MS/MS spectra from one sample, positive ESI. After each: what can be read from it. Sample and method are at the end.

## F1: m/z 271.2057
LARGE (10-100%): m/z 95.0858 [C7H11+ (C12H16O lost)]; 145.1014 [C11H13+ (C8H14O lost)]; 147.1171 [C11H15+ (C8H12O lost)]; 159.1171 [C12H15+ (C7H12O lost)]; 185.1328 [C14H17+ (C5H10O lost)]; 253.1959 [C19H25+ (H2O lost)]; 271.2074 [C19H27O+ precursor]
SMALL (0-10%): m/z 81.0703 [C6H9+ (C13H18O lost)]; 91.9120; 93.0700 [C7H9+ (C12H18O lost)]; 107.0857 [C8H11+ (C11H16O lost)]; 119.0855 [C9H11+ (C10H16O lost)]; 121.0361; 121.1010 [C9H13+ (C10H14O lost)]; 131.0859 [C10H11+ (C9H16O lost)]; 133.1017 [C10H13+ (C9H14O lost)]; 143.0856 [C11H11+ (C8H16O lost)]; 149.1337 [C11H17+ (C8H10O lost)]; 157.1012 [C12H13+ (C7H14O lost)]; 161.1328 [C12H17+ (C7H10O lost)]; 171.1169 [C13H15+ (C6H12O lost)]; 173.1324 [C13H17+ (C6H10O lost)]; 174.9015; 187.1476 [C14H19+ (C5H8O lost)]; 192.9113; 197.1324 [C15H17+ (C4H10O lost)]; 202.7728; 211.1486 [C16H19+ (C3H8O lost)]; 213.1643 [C16H21+ (C3H6O lost)]; 225.1651 [C17H21+ (C2H6O lost)]; 254.1981
Interpretation: Composition C19H27O+; not identified further. Likely class: Steroids and steroid derivatives. Confidence 1.00. Observed at 273 s.

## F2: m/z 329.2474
LARGE (10-100%): m/z 81.0702 [C6H9+]; 83.0858 [C6H11+]; 93.0700 [C7H9+]; 95.0859 [C7H11+]; 105.0702 [C8H9+]; 107.0856 [C8H11+]; 109.1014 [C8H13+]; 119.0859 [C9H11+]; 121.1014 [C9H13+]; 131.0858 [C10H11+ (C12H22O2 lost)]; 133.1017 [C10H13+ (C12H20O2 lost)]; 135.1171 [C10H15+ (C12H18O2 lost)]; 145.1014 [C11H13+ (C11H20O2 lost)]; 147.1173 [C11H15+ (C11H18O2 lost)]; 149.1331 [C11H17+ (C11H16O2 lost)]; 159.1174 [C12H15+ (C10H18O2 lost)]; 161.1327 [C12H17+ (C10H16O2 lost)]; 173.1326 [C13H17+ (C9H16O2 lost)]; 175.1484 [C13H19+ (C9H14O2 lost)]; 187.1486 [C14H19+ (C8H14O2 lost)]; 199.1482 [C15H19+ (C7H14O2 lost)]; 253.1959 [C19H25+ (C3H8O2 lost)]; 255.2110 [C19H27+ (C3H6O2 lost)]; 293.2274 [C22H29+ (2 H2O lost)]; 311.2376 [C22H31O+ (H2O lost)]; 329.2477 [C22H33O2+ precursor]
SMALL (0-10%): m/z 67.0548 [C5H7+]; 163.1482 [C12H19+ (C10H14O2 lost)]; 185.1334 [C14H17+ (C8H16O2 lost)]; 193.1228 [C12H17O2+ (C10H16 lost)]; 201.1643 [C15H21+ (C7H12O2 lost)]; 203.1430 [C14H19O+ (C8H14O lost)]; 247.1699 [C16H23O2+ (C6H10 lost)]; 256.2165; 264.8741; 271.2061 [C19H27O+ (C3H6O lost)]
Interpretation: Composition C22H33O2+; not identified further. Likely class: Steroids and steroid derivatives. Confidence 1.00. Observed at 269 s.

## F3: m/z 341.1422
LARGE (10-100%): m/z 99.0442 [C5H7O2+]; 199.1117 [C14H15O+ (C3H10O4S lost)]; 199.1485 [C15H19+ (C2H6O5S lost)]; 215.1439 [C15H19O+ (C2H6O4S lost)]; 227.0742 [C11H15O3S+ (C6H10O2 lost)]; 243.1381 [C16H19O2+ (CH6O3S lost)]; 261.1487 [C16H21O3+ (CH4O2S lost)]; 323.2363
SMALL (0-10%): m/z 81.0703 [C6H9+]; 91.0548; 93.0699 [C7H9+]; 95.0859 [C7H11+]; 107.0858 [C8H11+]; 109.1015; 119.0859; 131.0850 [C10H11+]; 133.1013 [C10H13+]; 145.1017; 147.1172; 148.0886; 155.0852; 157.1010 [C12H13+ (C5H12O5S lost)]; 161.1323 [C12H17+ (C5H8O5S lost)]; 171.1170 [C13H15+ (C4H10O5S lost)]; 187.1115; 201.1291; 213.1640 [C16H21+ (CH4O5S lost)]; 243.1617; 244.1414; 262.1515; 281.1886; 299.1645; 341.1391 [C17H25O5S+ precursor]
Interpretation: Composition C17H25O5S+; not identified further. Another ion of the same compound would help confirm this. Confidence 0.94. Observed at 266 s.

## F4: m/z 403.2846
LARGE (10-100%): m/z 81.0701 [C6H9+]; 93.0702 [C7H9+]; 95.0857 [C7H11+]; 99.0442 [C5H7O2+]; 105.0701 [C8H9+]; 107.0857 [C8H11+]; 109.1013 [C8H13+]; 119.0858 [C9H11+]; 121.1013 [C9H13+]; 133.1013 [C10H13+]; 135.1169 [C10H15+]; 137.0961 [C9H13O+]; 145.1015 [C11H13+]; 147.1171 [C11H15+]; 157.1014 [C12H13+]; 159.1172 [C12H15+]; 173.1329 [C13H17+]; 177.1277 [C12H17O+]; 197.1321 [C15H17+]; 199.1486 [C15H19+]; 227.1431 [C16H19O+ (C9H20O3 lost)]; 349.2543 [C25H33O+ (3 H2O lost)]; 367.2645 [C25H35O2+ (2 H2O lost)]; 385.2750 [C25H37O3+ (H2O lost)]; 386.2780; 403.2861 [C25H39O4+ precursor]
SMALL (0-10%): m/z 123.0804 [C8H11O+]; 131.0859 [C10H11+]; 135.0803 [C9H11O+]; 143.0855 [C11H11+]; 149.1329 [C11H17+]; 151.1119 [C10H15O+]; 171.1166 [C13H15+]; 223.1482; 261.1852 [C17H25O2+ (C8H14O2 lost)]; 368.2670
Interpretation: Composition C25H39O4+; not identified further. Likely class: Steroids and steroid derivatives. Confidence 1.00. Observed at 274 s.

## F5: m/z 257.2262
LARGE (10-100%): m/z 81.0701 [C6H9+ (C13H20 lost)]; 83.0860 [C6H11+ (C13H18 lost)]; 95.0856 [C7H11+ (C12H18 lost)]; 109.1014 [C8H13+ (C11H16 lost)]; 119.0857 [C9H11+ (C10H18 lost)]; 121.1013 [C9H13+ (C10H16 lost)]; 133.1013 [C10H13+ (C9H16 lost)]; 135.1171 [C10H15+ (C9H14 lost)]; 140.0683; 147.1172 [C11H15+ (C8H14 lost)]; 149.1327 [C11H17+ (C8H12 lost)]; 161.1330 [C12H17+ (C7H12 lost)]; 175.1486 [C13H19+ (C6H10 lost)]; 257.2266 [C19H29+ precursor]
SMALL (0-10%): m/z 52.9010; 67.0546 [C5H7+ (C14H22 lost)]; 69.0703 [C5H9+ (C14H20 lost)]; 79.0547 [C6H7+ (C13H22 lost)]; 91.0543 [C7H7+ (C12H22 lost)]; 93.0700 [C7H9+ (C12H20 lost)]; 105.0703 [C8H9+ (C11H20 lost)]; 107.0857 [C8H11+ (C11H18 lost)]; 137.1331 [C10H17+ (C9H12 lost)]; 145.1014 [C11H13+ (C8H16 lost)]; 155.0861; 159.1171 [C12H15+ (C7H14 lost)]; 163.1481 [C12H19+ (C7H10 lost)]; 181.1986; 184.9561; 194.0740; 211.1467
Interpretation: Composition C19H29+; not identified further. Confidence 1.00. Observed at 261 s.
Chance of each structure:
- Androstane-3,17-diol, CC12CCC3C(CCC4CC(O)CCC43C)C1CCC2O as [M+H-2H2O]+ 8%
- CC12CCCC1C1CC=C3CC(O)CCC3(C)C1CC2 as [M+H-H2O]+ 8%
- CC12CCCC=C1CCC1C2CCC2(C)C(O)CCC12 as [M+H-H2O]+ 8%
- something else 76%

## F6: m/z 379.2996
LARGE (10-100%): m/z 109.1013 [C8H13+]; 145.1008 [C11H13+]; 157.1017 [C12H13+]; 159.1174 [C12H15+]; 171.1172 [C13H15+]; 253.1955 [C19H25+ (C8H14O lost)]; 361.2899 [C27H37+ (H2O lost)]; 379.3005 [C27H39O+ precursor]
SMALL (0-10%): m/z 69.0701 [C5H9+]; 75.9025; 78.9101; 81.0702 [C6H9+]; 83.0858 [C6H11+]; 93.0700 [C7H9+]; 95.0856 [C7H11+]; 96.0390; 107.0857 [C8H11+]; 119.0859 [C9H11+]; 121.1015 [C9H13+]; 133.1014 [C10H13+]; 139.0505; 143.0859 [C11H11+]; 149.1325 [C11H17+]; 173.1329 [C13H17+]; 183.1171 [C14H15+ (C13H24O lost)]; 185.1323 [C14H17+ (C13H22O lost)]; 197.1324 [C15H17+ (C12H22O lost)]; 201.1624; 211.1489 [C16H19+ (C11H20O lost)]; 213.1643 [C16H21+ (C11H18O lost)]; 215.1804 [C16H23+ (C11H16O lost)]; 225.1646 [C17H21+ (C10H18O lost)]; 251.1798 [C19H23+ (C8H16O lost)]; 296.8777; 309.2254; 320.0118
Interpretation: Composition C27H39O+; not identified further. Likely class: Steroids and steroid derivatives. Confidence 0.98. Observed at 272 s.
Chance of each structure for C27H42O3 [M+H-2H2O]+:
- CC(C=CCC(C)(C)O)C1CCC2C3=CC=C4CC(O)CC(O)C4(C)C3CCC21C 45%
- CC(C)C(O)C=CC(C)C1CCC2C3=CC=C4CC(O)CC(O)C4(C)C3CCC21C 5%
- CC(C)C(=O)C=CC(C)C1CCC2C3C(O)C=C4CC(O)CCC4(C)C3CCC12C 4%
- something else 46%

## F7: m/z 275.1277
LARGE (10-100%): m/z 133.0649 [C9H9O+ (C7H10O3 lost)]; 151.0756 [C9H11O2+ (C7H8O2 lost)]; 179.0705 [C10H11O3+ (C6H8O lost)]; 275.1279 [C16H19O4+ precursor]
SMALL (0-10%): m/z 67.0547 [C5H7+]; 69.0703 [C5H9+]; 79.0545 [C6H7+ (C10H12O4 lost)]; 81.0701 [C6H9+ (C10H10O4 lost)]; 91.0542 [C7H7+ (C9H12O4 lost)]; 93.0701 [C7H9+ (C9H10O4 lost)]; 95.0493 [C6H7O+ (C10H12O3 lost)]; 95.0857 [C7H11+ (C9H8O4 lost)]; 97.0649 [C6H9O+ (C10H10O3 lost)]; 105.0700 [C8H9+ (C8H10O4 lost)]; 107.0856 [C8H11+ (C8H8O4 lost)]; 109.0649; 109.1015 [C8H13+ (C8H6O4 lost)]; 119.0858 [C9H11+ (C7H8O4 lost)]; 121.1013 [C9H13+ (C7H6O4 lost)]; 133.1012 [C10H13+ (C6H6O4 lost)]; 135.0803 [C9H11O+ (C7H8O3 lost)]; 145.1014 [C11H13+ (C5H6O4 lost)]; 147.1171 [C11H15+ (C5H4O4 lost)]; 149.0600 [C9H9O2+ (C7H10O2 lost)]; 159.1172 [C12H15+ (C4H4O4 lost)]; 161.0600 [C10H9O2+ (C6H10O2 lost)]; 162.0677 [C10H10O2+•]; 173.1329 [C13H17+ (C3H2O4 lost)]; 180.0732; 183.1166 [C14H15+ (C2H4O4 lost)]; 187.1119 [C13H15O+ (C3H4O3 lost)]; 201.1276 [C14H17O+ (C2H2O3 lost)]; 215.1069 [C14H15O2+ (C2H4O2 lost)]; 229.1228 [C15H17O2+ (CH2O2 lost)]; 229.1954; 257.1174 [C16H17O3+ (H2O lost)]
Interpretation: Composition C16H19O4+; not identified further. Confidence 1.00. Observed at 266 s.

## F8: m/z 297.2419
LARGE (10-100%): m/z 55.0548 [C4H7+]; 57.0704 [C4H9+]; 67.0547 [C5H7+]; 69.0704 [C5H9+]; 71.0860 [C5H11+]; 79.0545 [C6H7+]; 81.0701 [C6H9+]; 83.0859 [C6H11+]; 85.1014 [C6H13+]; 93.0700 [C7H9+]; 95.0857 [C7H11+]; 97.1013 [C7H13+]; 99.0809 [C6H11O+ (C12H22O2 lost)]; 107.0856 [C8H11+ (C10H22O3 lost)]; 109.1014 [C8H13+ (C10H20O3 lost)]; 113.0962 [C7H13O+ (C11H20O2 lost)]; 121.1014 [C9H13+ (C9H20O3 lost)]; 123.1171 [C9H15+ (C9H18O3 lost)]; 131.0859 [C10H11+ (C8H22O3 lost)]; 133.1013 [C10H13+ (C8H20O3 lost)]; 135.1171 [C10H15+ (C8H18O3 lost)]; 139.1123 [C9H15O+ (C9H18O2 lost)]; 145.1015 [C11H13+ (C7H20O3 lost)]; 147.1172 [C11H15+ (C7H18O3 lost)]; 149.1327 [C11H17+ (C7H16O3 lost)]; 151.1114 [C10H15O+ (C8H18O2 lost)]; 159.1175 [C12H15+ (C6H18O3 lost)]; 167.1431 [C11H19O+ (C7H14O2 lost)]; 195.1175; 209.1334; 232.9284; 243.2108 [C18H27+ (3 H2O lost)]; 250.9388; 251.1804; 261.2215 [C18H29O+ (2 H2O lost)]; 279.2321 [C18H31O2+ (H2O lost)]
Interpretation: Composition C18H33O3+; not identified further. Confidence 1.00. Observed at 274 s.

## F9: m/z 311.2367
LARGE (10-100%): m/z 81.0702 [C6H9+]; 95.0858 [C7H11+]; 145.1017 [C11H13+ (C11H18O lost)]; 147.1172 [C11H15+ (C11H16O lost)]; 201.1648 [C15H21+ (C7H10O lost)]; 217.1594 [C15H21O+ (C7H10 lost)]; 241.1960 [C18H25+ (C4H6O lost)]; 253.1953 [C19H25+ (C3H6O lost)]; 293.2288; 311.2376 [C22H31O+ precursor]
SMALL (0-10%): m/z 67.0548 [C5H7+]; 93.0701 [C7H9+]; 105.0703 [C8H9+]; 107.0497 [C7H7O+]; 107.0858 [C8H11+]; 109.1012 [C8H13+]; 111.0809 [C7H11O+]; 121.1015 [C9H13+ (C13H18O lost)]; 125.0964 [C8H13O+ (C14H18 lost)]; 131.0862 [C10H11+ (C12H20O lost)]; 133.1015 [C10H13+ (C12H18O lost)]; 157.1018 [C12H13+ (C10H18O lost)]; 159.1176 [C12H15+ (C10H16O lost)]; 171.1171 [C13H15+ (C9H16O lost)]; 181.1020 [C14H13+ (C8H18O lost)]; 183.1168 [C14H15+ (C8H16O lost)]; 185.1331 [C14H17+ (C8H14O lost)]; 187.1484 [C14H19+ (C8H12O lost)]; 197.1336 [C15H17+ (C7H14O lost)]; 199.1486 [C15H19+ (C7H12O lost)]; 203.1440 [C14H19O+ (C8H12 lost)]; 229.1595 [C16H21O+ (C6H10 lost)]; 237.1648 [C18H21+ (C4H10O lost)]; 254.1998; 283.2079; 283.2419 [C21H31+ (CO lost)]
Interpretation: Composition C22H31O+; not identified further. Confidence 0.99. Observed at 269 s.
Chance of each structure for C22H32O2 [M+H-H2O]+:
- CC(C=O)C1CCC2C3=CC=C4CC(O)CCC4(C)C3CCC21C 30%
- CC#CC1(O)CCC2C3CCC4CC(=O)CCC4(C)C3CCC21C 3%
- something else 67%

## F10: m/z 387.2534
LARGE (10-100%): m/z 81.0701; 95.0856 [C7H11+]; 105.0698 [C8H9+]; 107.0856 [C8H11+]; 133.1013 [C10H13+]; 145.1015 [C11H13+]; 157.1015 [C12H13+]; 159.1168 [C12H15+]; 175.1117 [C12H15O+]; 185.1325 [C14H17+]; 245.1528 [C16H21O2+ (C8H14O2 lost)]; 287.2007; 333.2207 [C24H29O+ (3 H2O lost)]; 351.2328 [C24H31O2+ (2 H2O lost)]; 369.2433 [C24H33O3+ (H2O lost)]; 370.2464; 387.2528 [C24H35O4+ precursor]
SMALL (0-10%): m/z 93.0700; 99.0442; 101.0597; 119.0859 [C9H11+]; 121.1013 [C9H13+]; 147.1172 [C11H15+]; 155.0858; 169.1012; 171.1177 [C13H15+]; 183.1178 [C14H15+]; 195.1168; 197.1328 [C15H17+ (C9H18O4 lost)]; 199.1487 [C15H19+ (C9H16O4 lost)]; 209.1324; 215.1429 [C15H19O+ (C9H16O3 lost)]; 239.1439 [C17H19O+ (C7H16O3 lost)]; 243.1373 [C16H19O2+ (C8H16O2 lost)]; 261.1484; 352.2346
Interpretation: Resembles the [M+H-H2O]+ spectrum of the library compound (CC(CCC(=O)O)C1CCC2C3CC(=O)C4CC(O)CCC4(C)C3CCC12C, m/z 373.2737); the precursor differs by +O -H2. That gives C24H35O4+. The scaffold is a hypothesis. Observed at 269 s.

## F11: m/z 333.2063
LARGE (10-100%): m/z 60.0449; 81.0704 [C6H9+]; 93.0701 [C7H9+]; 95.0857 [C7H11+]; 105.0702 [C8H9+]; 107.0858 [C8H11+]; 109.1014 [C8H13+]; 121.1014 [C9H13+]; 131.0854 [C10H11+]; 133.1013 [C10H13+]; 135.1170 [C10H15+ (C10H14O4 lost)]; 145.1016 [C11H13+ (C9H16O4 lost)]; 147.1167 [C11H15+ (C9H14O4 lost)]; 149.1327 [C11H17+ (C9H12O4 lost)]; 159.1174 [C12H15+ (C8H14O4 lost)]; 161.0967 [C11H13O+ (C9H16O3 lost)]; 161.1330 [C12H17+ (C8H12O4 lost)]; 173.1335 [C13H17+ (C7H12O4 lost)]; 195.1171; 215.1426 [C15H19O+ (C5H10O3 lost)]; 227.1427 [C16H19O+ (C4H10O3 lost)]; 241.1953 [C18H25+ (C2H4O4 lost)]; 251.1812; 269.1906 [C19H25O+ (CH2O2 + H2O lost)]; 270.1929; 287.2010 [C19H27O2+ (CH2O2 lost)]; 297.1859 [C20H25O2+ (2 H2O lost)]; 297.2228; 315.1961 [C20H27O3+ (H2O lost)]; 333.2058 [C20H29O4+ precursor]
SMALL (0-10%): m/z 135.0809 [C9H11O+ (C11H18O3 lost)]; 157.1015 [C12H13+ (C8H16O4 lost)]; 183.1167 [C14H15+ (C6H14O4 lost)]; 187.1121 [C13H15O+ (C7H14O3 lost)]; 279.2109; 315.2305
Interpretation: Ion C20H29O4+, likely [M+H]+ of C20H28O4; structure open. Confidence 0.90. Observed at 264 s.

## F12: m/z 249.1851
LARGE (10-100%): m/z 67.0548 [C5H7+ (C11H18O2 lost)]; 79.0546 [C6H7+ (C10H18O2 lost)]; 81.0701 [C6H9+ (C10H16O2 lost)]; 93.0699 [C7H9+ (C9H16O2 lost)]; 95.0855 [C7H11+ (C9H14O2 lost)]; 107.0857 [C8H11+ (C8H14O2 lost)]; 121.1014 [C9H13+ (C7H12O2 lost)]; 133.1013 [C10H13+ (C6H12O2 lost)]; 135.1171 [C10H15+ (C6H10O2 lost)]; 147.1168 [C11H15+ (C5H10O2 lost)]; 249.1852 [C16H25O2+ precursor]
SMALL (0-10%): m/z 83.0860 [C6H11+ (C10H14O2 lost)]; 91.0543 [C7H7+ (C9H18O2 lost)]; 96.8858; 105.0697 [C8H9+ (C8H16O2 lost)]; 119.0854 [C9H11+ (C7H14O2 lost)]; 122.1055; 134.1047; 137.0963 [C9H13O+ (C7H12O lost)]; 151.1122 [C10H15O+ (C6H10O lost)]; 213.1647 [C16H21+ (2 H2O lost)]; 231.1747 [C16H23O+ (H2O lost)]
Interpretation: Composition C16H25O2+; not identified further. Confidence 1.00. Observed at 268 s.

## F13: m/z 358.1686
LARGE (10-100%): m/z 227.0741 [C11H15O3S+ (C6H13NO2 lost)]; 243.1383 [C16H19O2+ (CH9NO3S lost)]; 261.1488 [C16H21O3+ (CH7NO2S lost)]; 341.1423 [C17H25O5S+ (NH3 lost)]
SMALL (0-10%): m/z 99.0442 [C5H7O2+]; 199.1116 [C14H15O+ (C3H13NO4S lost)]; 215.1437 [C15H19O+ (C2H9NO4S lost)]; 244.1415; 262.1519; 323.1319
Interpretation: Ion C17H28NO5S+, likely [M+NH4]+ of C17H24O5S; structure open. Confidence 0.97. Observed at 266 s.

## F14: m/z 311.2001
LARGE (10-100%): m/z 85.0650 [C5H9O+]; 93.0701 [C7H9+]; 95.0856 [C7H11+]; 145.1015 [C11H13+ (C10H14O2 lost)]; 173.0967 [C12H13O+ (C9H14O lost)]; 209.1328 [C16H17+ (C5H10O2 lost)]; 223.1483 [C17H19+ (C4H8O2 lost)]; 265.1957 [C20H25+ (CH2O2 lost)]; 269.1906 [C19H25O+ (C2H2O lost)]; 293.1896 [C21H25O+ (H2O lost)]; 311.2002 [C21H27O2+ precursor]
SMALL (0-10%): m/z 67.0547 [C5H7+]; 81.0703 [C6H9+]; 107.0855 [C8H11+]; 109.1012 [C8H13+]; 119.0856 [C9H11+ (C12H16O2 lost)]; 133.1010 [C10H13+ (C11H14O2 lost)]; 143.0858 [C11H11+ (C10H16O2 lost)]; 147.1171 [C11H15+ (C10H12O2 lost)]; 149.0963 [C10H13O+ (C11H14O lost)]; 155.0861 [C12H11+ (C9H16O2 lost)]; 159.1178 [C12H15+ (C9H12O2 lost)]; 161.0970 [C11H13O+ (C10H14O lost)]; 169.1015 [C13H13+ (C8H14O2 lost)]; 171.1171 [C13H15+ (C8H12O2 lost)]; 173.1320 [C13H17+ (C8H10O2 lost)]; 183.1168 [C14H15+ (C7H12O2 lost)]; 189.0916 [C12H13O2+ (C9H14 lost)]; 195.1171 [C15H15+ (C6H12O2 lost)]; 237.1647 [C18H21+ (C3H6O2 lost)]; 241.1225 [C16H17O2+ (C5H10 lost)]; 251.1800 [C19H23+ (C2H4O2 lost)]; 265.1602 [C19H21O+ (C2H6O lost)]; 275.2022; 283.1719; 283.2061 [C20H27O+ (CO lost)]
Interpretation: Composition C21H27O2+; not identified further. Confidence 1.00. Observed at 260 s.

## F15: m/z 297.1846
LARGE (10-100%): m/z 131.0857 [C10H11+ (C10H14O2 lost)]; 145.1014 [C11H13+ (C9H12O2 lost)]; 157.1015 [C12H13+ (C8H12O2 lost)]; 181.1015 [C14H13+ (C6H12O2 lost)]; 195.1171 [C15H15+ (C5H10O2 lost)]; 209.1329 [C16H17+ (C4H8O2 lost)]; 223.1484 [C17H19+ (C3H6O2 lost)]; 236.1563 [C18H20+•]; 251.1797 [C19H23+ (CH2O2 lost)]; 297.1852 [C20H25O2+ precursor]
SMALL (0-10%): m/z 69.0704 [C5H9+]; 81.0701 [C6H9+]; 93.0701 [C7H9+]; 95.0856 [C7H11+]; 107.0857 [C8H11+ (C12H14O2 lost)]; 109.0649 [C7H9O+ (C13H16O lost)]; 119.0858 [C9H11+ (C11H14O2 lost)]; 129.0697 [C10H9+ (C10H16O2 lost)]; 133.1010 [C10H13+ (C10H12O2 lost)]; 143.0856 [C11H11+ (C9H14O2 lost)]; 155.0865 [C12H11+ (C8H14O2 lost)]; 167.0862 [C13H11+ (C7H14O2 lost)]; 169.1011 [C13H13+ (C7H12O2 lost)]; 171.1173 [C13H15+ (C7H10O2 lost)]; 183.1171 [C14H15+ (C6H10O2 lost)]; 196.1224; 197.1320 [C15H17+ (C5H8O2 lost)]; 211.1482 [C16H19+ (C4H6O2 lost)]; 221.1330 [C17H17+ (C3H8O2 lost)]; 232.9282; 237.1644 [C18H21+ (C2H4O2 lost)]; 252.1828; 269.1547 [C18H21O2+ (C2H4 lost)]; 269.1876; 279.1741 [C20H23O+ (H2O lost)]; 282.1614 [C19H22O2+•]
Interpretation: Composition C20H25O2+; not identified further. Likely class: Prenol lipids. Confidence 1.00. Observed at 263 s.

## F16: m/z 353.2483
LARGE (10-100%): m/z 157.1018 [C12H13+ (C12H20O2 lost)]; 159.1173 [C12H15+ (C12H18O2 lost)]; 183.1168 [C14H15+ (C10H18O2 lost)]; 211.1486 [C16H19+ (C8H14O2 lost)]; 335.2378 [C24H31O+ (H2O lost)]; 353.2495 [C24H33O2+ precursor]
SMALL (0-10%): m/z 81.0702 [C6H9+]; 83.0858 [C6H11+]; 93.0702 [C7H9+]; 95.0858 [C7H11+]; 101.0600 [C5H9O2+]; 105.0701 [C8H9+]; 107.0856 [C8H11+]; 119.0857 [C9H11+]; 121.1013 [C9H13+]; 131.0855 [C10H11+]; 133.1013 [C10H13+]; 135.1174 [C10H15+]; 139.1136; 143.0861 [C11H11+]; 145.1008 [C11H13+]; 153.9699; 169.1015 [C13H13+ (C11H20O2 lost)]; 171.1160; 185.1335 [C14H17+ (C10H16O2 lost)]; 197.1326 [C15H17+ (C9H16O2 lost)]; 199.1491 [C15H19+ (C9H14O2 lost)]; 225.1645 [C17H21+ (C7H12O2 lost)]; 239.1781; 252.1871 [C19H24+•]; 253.1954 [C19H25+ (C5H8O2 lost)]; 271.1695 [C18H23O2+ (C6H10 lost)]; 276.2068; 308.9781; 311.2013 [C21H27O2+ (C3H6 lost)]; 317.2284 [C24H29+ (2 H2O lost)]
Interpretation: Composition C24H33O2+; not identified further. Likely class: Steroids and steroid derivatives. May be an in-source fragment. Confidence 0.99. Observed at 266 s.

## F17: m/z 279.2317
LARGE (10-100%): m/z 67.0546 [C5H7+]; 69.0702 [C5H9+]; 81.0702 [C6H9+ (C12H22O2 lost)]; 85.1014 [C6H13+ (C12H18O2 lost)]; 93.0701 [C7H9+ (C11H22O2 lost)]; 95.0857 [C7H11+ (C11H20O2 lost)]; 107.0858 [C8H11+ (C10H20O2 lost)]; 109.1016 [C8H13+ (C10H18O2 lost)]; 113.0964 [C7H13O+ (C11H18O lost)]; 121.1015 [C9H13+ (C9H18O2 lost)]; 123.1169 [C9H15+ (C9H16O2 lost)]; 133.1015 [C10H13+ (C8H18O2 lost)]; 135.1171 [C10H15+ (C8H16O2 lost)]; 137.1328 [C10H17+ (C8H14O2 lost)]; 149.0966 [C10H13O+ (C8H18O lost)]; 149.1327 [C11H17+ (C7H14O2 lost)]; 261.2217 [C18H29O+ (H2O lost)]; 279.2324 [C18H31O2+ precursor]
SMALL (0-10%): m/z 55.0548 [C4H7+]; 57.0705 [C4H9+]; 71.0859 [C5H11+]; 79.0547 [C6H7+]; 80.9483; 83.0496; 83.0858 [C6H11+ (C12H20O2 lost)]; 97.0649 [C6H9O+ (C12H22O lost)]; 97.1014 [C7H13+ (C11H18O2 lost)]; 131.0858 [C10H11+ (C8H20O2 lost)]; 145.1013 [C11H13+ (C7H18O2 lost)]; 147.1171 [C11H15+ (C7H16O2 lost)]; 151.1486 [C11H19+ (C7H12O2 lost)]; 159.1173; 161.1337; 165.1278; 173.1328; 243.2117 [C18H27+ (2 H2O lost)]
Interpretation: Composition C18H31O2+; not identified further. Likely class: Fatty Acyls. Confidence 1.00. Observed at 268 s.

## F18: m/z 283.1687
LARGE (10-100%): m/z 181.1017 [C14H13+ (C5H10O2 lost)]; 227.1081 [C15H15O2+ (C4H8 lost)]; 237.1641 [C18H21+ (CH2O2 lost)]; 283.1702 [C19H23O2+ precursor]
SMALL (0-10%): m/z 81.0703 [C6H9+]; 95.0855 [C7H11+ (C12H12O2 lost)]; 96.0889; 107.0860 [C8H11+ (C11H12O2 lost)]; 143.0856 [C11H11+ (C8H12O2 lost)]; 155.0863 [C12H11+ (C7H12O2 lost)]; 157.1017 [C12H13+ (C7H10O2 lost)]; 169.1016 [C13H13+ (C6H10O2 lost)]; 195.1169 [C15H15+ (C4H8O2 lost)]; 203.1078 [C13H15O2+ (C6H8 lost)]; 209.1326 [C16H17+ (C3H6O2 lost)]; 213.0912 [C14H13O2+ (C5H10 lost)]; 234.2888; 238.1672; 265.1792
Interpretation: Tentative composition C19H23O2+. Confidence 0.81. Observed at 266 s.

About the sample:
Organism: Rattus norvegicus
Instrument: Q Exactive
Preparation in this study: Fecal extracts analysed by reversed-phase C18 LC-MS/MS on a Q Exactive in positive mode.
Material: feces
Treatment: prebiotic diet
Setting: chronic disruption of rhythms
Title: ONR Primary - Rat - fecal
